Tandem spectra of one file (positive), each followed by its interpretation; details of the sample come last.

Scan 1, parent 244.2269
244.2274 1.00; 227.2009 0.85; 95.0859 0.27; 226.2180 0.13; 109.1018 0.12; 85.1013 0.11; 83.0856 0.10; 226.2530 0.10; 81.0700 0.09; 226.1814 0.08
The ion is C14H30NO2+. Likely class: Organonitrogen compounds. tR 9.8 min.
Peak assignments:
  m/z 81.0700 C6H9+ loss of C8H21NO2
  m/z 83.0856 C6H11+ loss of C8H19NO2
  m/z 85.1013 C6H13+ loss of C8H17NO2
  m/z 95.0859 C7H11+ loss of C7H19NO2
  m/z 109.1018 C8H13+ loss of C6H17NO2
  m/z 227.2009 C14H27O2+ loss of NH3
  m/z 244.2274 precursor

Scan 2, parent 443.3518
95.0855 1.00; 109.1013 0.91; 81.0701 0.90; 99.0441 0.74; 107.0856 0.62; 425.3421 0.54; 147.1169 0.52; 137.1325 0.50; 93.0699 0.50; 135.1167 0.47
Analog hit: Panaxatriol | CC1(C)CCCC(C)(C2CCC3(C)C2C(O)CC2C4(C)CCC(O)C(C)(C)C4C(O)CC23C)O1 | [M+H-H2O]+ | delta -16.0313 | -CH4. That gives C29H47O3+. The formula is firmer than the structure. tR 10.6 min.
Peak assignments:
  m/z 81.0701 C6H9+
  m/z 93.0699 C7H9+
  m/z 95.0855 C7H11+
  m/z 107.0856 C8H11+
  m/z 109.1013 C8H13+
  m/z 135.1167 C10H15+
  m/z 147.1169 C11H15+
  m/z 425.3421 C29H45O2+ loss of H2O

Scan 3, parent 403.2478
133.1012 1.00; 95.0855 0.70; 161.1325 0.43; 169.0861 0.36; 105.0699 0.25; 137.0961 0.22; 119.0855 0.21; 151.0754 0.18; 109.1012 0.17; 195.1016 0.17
The ion is C24H35O5+. tR 10.5 min.
Peak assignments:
  m/z 95.0855 C7H11+
  m/z 105.0699 C8H9+
  m/z 109.1012 C8H13+
  m/z 119.0855 C9H11+
  m/z 133.1012 C10H13+
  m/z 137.0961 C9H13O+
  m/z 151.0754 C9H11O2+
  m/z 161.1325 C12H17+
  m/z 169.0861 C9H13O3+
  m/z 195.1016 C11H15O3+

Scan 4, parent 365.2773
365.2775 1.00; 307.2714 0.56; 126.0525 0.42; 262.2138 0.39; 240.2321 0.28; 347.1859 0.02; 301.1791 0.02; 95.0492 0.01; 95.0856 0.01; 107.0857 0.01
[M+Na]+ of C19H38N2O3: Lauramidopropyl betaine, CCCCCCCCCCCC(=O)NCCC[N+](C)(C)CC(=O)[O-], or an isomer much like it. Likely class: Carboxylic acids and derivatives. tR 8.5 min.
Peak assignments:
  m/z 126.0525 C4H9NNaO2+
  m/z 240.2321 C15H30NO+ loss of C4H8NNaO2
  m/z 262.2138 C15H29NNaO+ loss of C4H9NO2
  m/z 307.2714 C17H36N2NaO+ loss of C2H2O2
  m/z 365.2775 precursor
Ranked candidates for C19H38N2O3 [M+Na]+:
  Lauramidopropyl betaine, CCCCCCCCCCCC(=O)NCCC[N+](C)(C)CC(=O)[O-] (94%)
  none of these (6%)

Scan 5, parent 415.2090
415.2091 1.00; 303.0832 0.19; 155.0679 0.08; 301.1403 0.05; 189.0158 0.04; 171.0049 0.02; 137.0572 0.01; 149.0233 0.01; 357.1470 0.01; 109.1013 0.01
Ion C22H32NaO6+, likely [M+Na]+ of C22H32O6; structure open. tR 10.6 min.
Peak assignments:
  m/z 137.0572 C6H10NaO2+
  m/z 155.0679 C6H12NaO3+
  m/z 189.0158 C8H6NaO4+
  m/z 301.1403 C16H22NaO4+ loss of C6H10O2
  m/z 303.0832 C14H16NaO6+ loss of C8H16
  m/z 415.2091 precursor
Ranked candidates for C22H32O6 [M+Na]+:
  CCCCCCCCOC(=O)c1ccccc1C(=O)OCCCCCC(=O)O (in silico) (16%)
  none of these (84%)

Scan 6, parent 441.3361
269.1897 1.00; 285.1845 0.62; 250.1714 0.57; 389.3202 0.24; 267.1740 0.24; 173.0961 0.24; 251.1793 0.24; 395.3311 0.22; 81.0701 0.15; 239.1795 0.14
The ion is C29H45O3+. tR 10.8 min.
Peak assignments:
  m/z 81.0701 C6H9+
  m/z 173.0961 C12H13O+
  m/z 239.1795 C18H23+
  m/z 250.1714 C19H22+•
  m/z 251.1793 C19H23+ loss of C10H22O3
  m/z 267.1740 C19H23O+ loss of C10H22O2
  m/z 269.1897 C19H25O+ loss of C10H20O2
  m/z 285.1845 C19H25O2+ loss of C10H20O
  m/z 395.3311 C28H43O+ loss of CH2O2

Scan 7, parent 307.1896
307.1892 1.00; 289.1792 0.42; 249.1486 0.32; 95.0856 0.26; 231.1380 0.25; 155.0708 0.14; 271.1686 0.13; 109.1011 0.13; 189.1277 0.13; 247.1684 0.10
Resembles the [M+H]+ spectrum of parthenolide (C=C1C(=O)OC2C1CCC(C)=CCCC1(C)OC21, m/z 249.1485); the precursor differs by +C3H6O. Formula C18H26O4, [M+H]+. Treat the relationship as a lead only. tR 7.9 min.
Peak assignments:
  m/z 95.0856 C7H11+
  m/z 109.1011 C8H13+ loss of C10H14O4
  m/z 189.1277 C13H17O+ loss of C5H10O3
  m/z 231.1380 C15H19O2+ loss of C3H8O2
  m/z 247.1684 C16H23O2+ loss of C2H4O2
  m/z 249.1486 C15H21O3+ loss of C3H6O
  m/z 271.1686 C18H23O2+ loss of 2 H2O
  m/z 289.1792 C18H25O3+ loss of H2O
  m/z 307.1892 precursor

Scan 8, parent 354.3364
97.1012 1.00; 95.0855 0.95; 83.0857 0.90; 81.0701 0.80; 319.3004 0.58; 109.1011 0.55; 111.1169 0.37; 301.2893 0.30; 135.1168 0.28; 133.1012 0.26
The ion is C22H44NO2+. tR 11.3 min.
Peak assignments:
  m/z 81.0701 C6H9+
  m/z 83.0857 C6H11+
  m/z 95.0855 C7H11+
  m/z 97.1012 C7H13+
  m/z 109.1011 C8H13+
  m/z 111.1169 C8H15+
  m/z 133.1012 C10H13+
  m/z 135.1168 C10H15+
  m/z 301.2893 C22H37+ loss of 2 H2O + NH3
  m/z 319.3004 C22H39O+ loss of H2O + NH3

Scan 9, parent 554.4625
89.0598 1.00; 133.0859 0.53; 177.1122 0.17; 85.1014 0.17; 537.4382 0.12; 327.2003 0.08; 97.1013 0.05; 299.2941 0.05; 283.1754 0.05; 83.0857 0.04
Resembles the [M+NH4]+ spectrum of Polidocanol (CCCCCCCCCCCCOCCOCCOCCOCCOCCOCCOCCOCCOCCO, m/z 600.4681); the precursor differs by -CH2O2. Likely C29H60O8, observed as [M+NH4]+. The scaffold is a hypothesis. tR 11.6 min.
Peak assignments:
  m/z 83.0857 C6H11+
  m/z 85.1014 C6H13+
  m/z 97.1013 C7H13+
  m/z 283.1754 C12H27O7+
  m/z 327.2003 C14H31O8+
  m/z 537.4382 C29H61O8+ loss of NH3

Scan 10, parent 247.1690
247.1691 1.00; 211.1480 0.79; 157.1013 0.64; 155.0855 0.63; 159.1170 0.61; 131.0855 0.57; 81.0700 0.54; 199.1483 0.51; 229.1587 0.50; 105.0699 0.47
The ion is C16H23O2+. tR 8.6 min.
Peak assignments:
  m/z 81.0700 C6H9+ loss of C10H14O2
  m/z 105.0699 C8H9+ loss of C8H14O2
  m/z 131.0855 C10H11+ loss of C6H12O2
  m/z 157.1013 C12H13+ loss of C4H10O2
  m/z 159.1170 C12H15+ loss of C4H8O2
  m/z 199.1483 C15H19+ loss of CH4O2
  m/z 211.1480 C16H19+ loss of 2 H2O
  m/z 229.1587 C16H21O+ loss of H2O
  m/z 247.1691 precursor

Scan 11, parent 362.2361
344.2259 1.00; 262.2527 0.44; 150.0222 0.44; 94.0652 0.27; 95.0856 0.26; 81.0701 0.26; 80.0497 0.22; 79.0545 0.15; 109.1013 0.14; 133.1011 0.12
Ion C18H36NO4S+, likely [M+H]+ of C18H35NO4S; structure open. tR 9.8 min.
Peak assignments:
  m/z 79.0545 C6H7+
  m/z 80.0497 C5H6N+
  m/z 81.0701 C6H9+
  m/z 94.0652 C6H8N+
  m/z 95.0856 C7H11+
  m/z 109.1013 C8H13+
  m/z 133.1011 C10H13+
  m/z 150.0222 C4H8NO3S+
  m/z 262.2527 C18H32N+ loss of H4O4S
  m/z 344.2259 C18H34NO3S+ loss of H2O

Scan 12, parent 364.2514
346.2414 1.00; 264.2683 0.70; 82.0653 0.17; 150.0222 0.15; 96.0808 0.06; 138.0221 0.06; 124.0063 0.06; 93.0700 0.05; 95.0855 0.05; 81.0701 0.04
Ion C18H38NO4S+, likely [M+H]+ of C18H37NO4S; structure open. tR 10.0 min.
Peak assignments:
  m/z 82.0653 C5H8N+
  m/z 93.0700 C7H9+
  m/z 95.0855 C7H11+
  m/z 96.0808 C6H10N+
  m/z 124.0063 C2H6NO3S+
  m/z 138.0221 C3H8NO3S+
  m/z 150.0222 C4H8NO3S+
  m/z 264.2683 C18H34N+ loss of H4O4S
  m/z 346.2414 C18H36NO3S+ loss of H2O
Ranked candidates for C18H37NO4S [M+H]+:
  CCCCCCCCCCCCCC=CC(O)C(N)CS(=O)(=O)O (in silico) (20%)
  none of these (80%)

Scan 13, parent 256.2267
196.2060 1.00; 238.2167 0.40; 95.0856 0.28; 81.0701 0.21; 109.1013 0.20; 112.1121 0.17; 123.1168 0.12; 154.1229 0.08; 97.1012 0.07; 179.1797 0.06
Ion C15H30NO2+, likely [M+H]+ of C15H29NO2; structure open. tR 9.1 min.
Peak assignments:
  m/z 81.0701 C6H9+ loss of C9H21NO2
  m/z 95.0856 C7H11+ loss of C8H19NO2
  m/z 97.1012 C7H13+ loss of C8H17NO2
  m/z 109.1013 C8H13+ loss of C7H17NO2
  m/z 112.1121 C7H14N+ loss of C8H16O2
  m/z 123.1168 C9H15+ loss of C6H15NO2
  m/z 154.1229 C9H16NO+ loss of C6H14O
  m/z 179.1797 C13H23+ loss of C2H7NO2
  m/z 196.2060 C13H26N+ loss of C2H4O2
  m/z 238.2167 C15H28NO+ loss of H2O

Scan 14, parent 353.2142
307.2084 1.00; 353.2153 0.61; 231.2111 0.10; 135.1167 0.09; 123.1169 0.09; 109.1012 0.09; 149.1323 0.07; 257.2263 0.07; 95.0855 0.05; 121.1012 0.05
Ion C20H33O3S+, likely [M+H]+ of C20H32O3S; structure open. tR 8.9 min.
Peak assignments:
  m/z 95.0855 C7H11+
  m/z 109.1012 C8H13+
  m/z 121.1012 C9H13+
  m/z 123.1169 C9H15+
  m/z 135.1167 C10H15+
  m/z 149.1323 C11H17+
  m/z 231.2111 C17H27+ loss of C3H6O3S
  m/z 257.2263 C19H29+ loss of CH4O3S
  m/z 307.2084 C19H31OS+ loss of CH2O2
  m/z 353.2153 precursor

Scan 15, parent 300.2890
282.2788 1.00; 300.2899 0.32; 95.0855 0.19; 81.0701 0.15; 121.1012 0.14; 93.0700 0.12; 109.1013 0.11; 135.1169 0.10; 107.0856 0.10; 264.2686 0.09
Ion C18H38NO2+, likely [M+H]+ of C18H37NO2; structure open. tR 9.8 min.
Peak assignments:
  m/z 81.0701 C6H9+
  m/z 93.0700 C7H9+
  m/z 95.0855 C7H11+
  m/z 107.0856 C8H11+ loss of C10H27NO2
  m/z 109.1013 C8H13+ loss of C10H25NO2
  m/z 121.1012 C9H13+ loss of C9H25NO2
  m/z 135.1169 C10H15+ loss of C8H23NO2
  m/z 264.2686 C18H34N+ loss of 2 H2O
  m/z 282.2788 C18H36NO+ loss of H2O
  m/z 300.2899 precursor

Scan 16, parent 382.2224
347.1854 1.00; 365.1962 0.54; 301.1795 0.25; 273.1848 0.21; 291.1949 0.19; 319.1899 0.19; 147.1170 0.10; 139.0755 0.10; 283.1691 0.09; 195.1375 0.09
Ion C20H32NO6+, likely [M+NH4]+ of C20H28O6; structure open. tR 8.0 min.
Peak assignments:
  m/z 139.0755 C8H11O2+
  m/z 147.1170 C11H15+
  m/z 195.1375 C12H19O2+ loss of C8H13NO4
  m/z 273.1848 C18H25O2+ loss of C2H7NO4
  m/z 283.1691 C19H23O2+ loss of CH9NO4
  m/z 291.1949 C18H27O3+ loss of C2H5NO3
  m/z 301.1795 C19H25O3+ loss of CH7NO3
  m/z 319.1899 C19H27O4+ loss of CH5NO2
  m/z 347.1854 C20H27O5+ loss of H2O + NH3
  m/z 365.1962 C20H29O6+ loss of NH3

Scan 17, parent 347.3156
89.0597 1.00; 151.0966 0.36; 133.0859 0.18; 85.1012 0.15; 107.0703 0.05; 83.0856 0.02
The ion is C20H43O4+. tR 11.4 min.
Peak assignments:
  m/z 85.1012 C6H13+
  m/z 107.0703 C4H11O3+
  m/z 151.0966 C6H15O4+ loss of C14H28

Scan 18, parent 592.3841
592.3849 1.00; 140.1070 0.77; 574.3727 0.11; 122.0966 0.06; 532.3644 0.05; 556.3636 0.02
The ion is C33H54NO8+. tR 7.0 min.
Peak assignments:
  m/z 122.0966 C8H12N+
  m/z 140.1070 C8H14NO+
  m/z 532.3644 C31H50NO6+ loss of C2H4O2
  m/z 574.3727 C33H52NO7+ loss of H2O
  m/z 592.3849 precursor

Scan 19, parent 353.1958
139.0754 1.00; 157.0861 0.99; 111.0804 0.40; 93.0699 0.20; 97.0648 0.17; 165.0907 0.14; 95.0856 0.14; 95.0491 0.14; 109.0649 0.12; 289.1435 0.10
The ion is C19H29O6+. tR 6.9 min.
Peak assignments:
  m/z 93.0699 C7H9+
  m/z 95.0491 C6H7O+
  m/z 95.0856 C7H11+
  m/z 97.0648 C6H9O+
  m/z 109.0649 C7H9O+
  m/z 111.0804 C7H11O+
  m/z 139.0754 C8H11O2+
  m/z 157.0861 C8H13O3+ loss of C11H16O3
  m/z 165.0907 C10H13O2+ loss of C9H16O4
  m/z 289.1435 C17H21O4+ loss of C2H8O2

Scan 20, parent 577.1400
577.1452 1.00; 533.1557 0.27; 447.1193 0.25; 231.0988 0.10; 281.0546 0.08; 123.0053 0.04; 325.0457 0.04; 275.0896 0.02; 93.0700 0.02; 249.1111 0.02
Unknown. tR 10.0 min.

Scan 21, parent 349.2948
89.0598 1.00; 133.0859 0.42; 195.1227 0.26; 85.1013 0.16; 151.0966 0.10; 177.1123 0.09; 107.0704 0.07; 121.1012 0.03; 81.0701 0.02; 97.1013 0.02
Ion C19H41O5+, likely [M+H]+ of C19H40O5; structure open. Likely class: Organooxygen compounds. tR 10.7 min.
Peak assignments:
  m/z 85.1013 C6H13+
  m/z 107.0704 C4H11O3+
  m/z 151.0966 C6H15O4+ loss of C13H26O
  m/z 195.1227 C8H19O5+ loss of C11H22
Ranked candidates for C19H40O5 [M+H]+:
  2-[2-[2-(2-undecoxyethoxy)ethoxy]ethoxy]ethanol, CCCCCCCCCCCOCCOCCOCCOCCO (30%)
  2-[2-[2-[2-(3-methyldecoxy)ethoxy]ethoxy]ethoxy]ethanol, CCCCCCCC(C)CCOCCOCCOCCOCCO (6%)
  2-[2-[2-[2-(2-methyldecoxy)ethoxy]ethoxy]ethoxy]ethanol, CCCCCCCCC(C)COCCOCCOCCOCCO (5%)
  2-[2-[2-[2-(9-methyldecoxy)ethoxy]ethoxy]ethoxy]ethanol, CC(C)CCCCCCCCOCCOCCOCCOCCO (4%)
  2-[2-[2-[2-(4-methyldecoxy)ethoxy]ethoxy]ethoxy]ethanol, CCCCCCC(C)CCCOCCOCCOCCOCCO (3%)
  none of these (52%)

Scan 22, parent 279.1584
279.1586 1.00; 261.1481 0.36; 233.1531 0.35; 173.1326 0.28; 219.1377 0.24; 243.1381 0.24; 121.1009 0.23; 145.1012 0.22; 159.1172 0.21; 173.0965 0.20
Level 3: related to the [M+H]+ ion of parthenolide, C=C1C(=O)OC2C1CCC(C)=CCCC1(C)OC21, with +CH2O (+30.0106 Da). Formula C16H22O4, [M+H]+. The formula is firmer than the structure. tR 6.7 min.
Peak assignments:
  m/z 121.1009 C9H13+ loss of C7H10O4
  m/z 145.1012 C11H13+ loss of C5H10O4
  m/z 159.1172 C12H15+ loss of C4H8O4
  m/z 173.0965 C12H13O+ loss of C4H10O3
  m/z 219.1377 C14H19O2+ loss of C2H4O2
  m/z 233.1531 C15H21O2+ loss of CH2O2
  m/z 243.1381 C16H19O2+ loss of 2 H2O
  m/z 261.1481 C16H21O3+ loss of H2O
  m/z 279.1586 precursor

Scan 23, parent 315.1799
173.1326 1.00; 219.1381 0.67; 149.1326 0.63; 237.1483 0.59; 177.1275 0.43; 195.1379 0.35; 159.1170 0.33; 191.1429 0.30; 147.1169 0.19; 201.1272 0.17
Ion C16H27O6+, likely [M+H]+ of C16H26O6; structure open. tR 8.3 min.
Peak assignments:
  m/z 147.1169 C11H15+ loss of C5H12O6
  m/z 149.1326 C11H17+ loss of C5H10O6
  m/z 159.1170 C12H15+ loss of C4H12O6
  m/z 173.1326 C13H17+ loss of C3H10O6
  m/z 177.1275 C12H17O+ loss of C4H10O5
  m/z 191.1429 C13H19O+ loss of C3H8O5
  m/z 195.1379 C12H19O2+ loss of C4H8O4
  m/z 201.1272 C14H17O+ loss of C2H10O5
  m/z 219.1381 C14H19O2+ loss of C2H8O4
  m/z 237.1483 C14H21O3+ loss of C2H6O3

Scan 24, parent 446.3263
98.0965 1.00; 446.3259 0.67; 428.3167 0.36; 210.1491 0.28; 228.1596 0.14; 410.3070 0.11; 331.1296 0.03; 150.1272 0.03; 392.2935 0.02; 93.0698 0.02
The ion is C27H44NO4+. Likely class: Steroids and steroid derivatives. tR 10.1 min.
Peak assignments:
  m/z 98.0965 C6H12N+
  m/z 210.1491 C12H20NO2+
  m/z 228.1596 C12H22NO3+
  m/z 428.3167 C27H42NO3+ loss of H2O
  m/z 446.3259 precursor

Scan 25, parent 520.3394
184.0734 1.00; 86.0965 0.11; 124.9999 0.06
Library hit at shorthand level: LPC 18:2 | C26H50NO7P | [M+H]+. (lysophosphatidylcholine). tR 9.9 min.
Peak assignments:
  m/z 86.0965 C5H12N+
  m/z 124.9999 C2H6O4P+
  m/z 184.0734 C5H15NO4P+

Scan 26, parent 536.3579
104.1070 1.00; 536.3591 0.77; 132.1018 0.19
C30H50NO7+ fits the precursor and fragments; [M+H]+ of C30H49NO7. Structure not assigned. tR 10.0 min.
Peak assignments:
  m/z 104.1070 C5H14NO+
  m/z 132.1018 C6H14NO2+
  m/z 536.3591 precursor

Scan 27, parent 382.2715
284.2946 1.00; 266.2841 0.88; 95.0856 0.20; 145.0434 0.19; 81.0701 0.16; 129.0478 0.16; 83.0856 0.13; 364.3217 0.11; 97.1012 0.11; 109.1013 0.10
[M+H]+ of C18H40NO5P. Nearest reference: SPBP 18:0;O2; the fit is partial. Only the carbons, unsaturation and extra oxygens of the chain are known. Belongs to sphingoid base phosphate. tR 9.8 min.
Peak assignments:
  m/z 81.0701 C6H9+
  m/z 95.0856 C7H11+
  m/z 284.2946 C18H38NO+ loss of H3PO4

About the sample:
Source given for the study: environmental samples
Acquired on: Q Exactive
Method: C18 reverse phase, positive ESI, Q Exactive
Material: seawater dissolved organic matter
Extract: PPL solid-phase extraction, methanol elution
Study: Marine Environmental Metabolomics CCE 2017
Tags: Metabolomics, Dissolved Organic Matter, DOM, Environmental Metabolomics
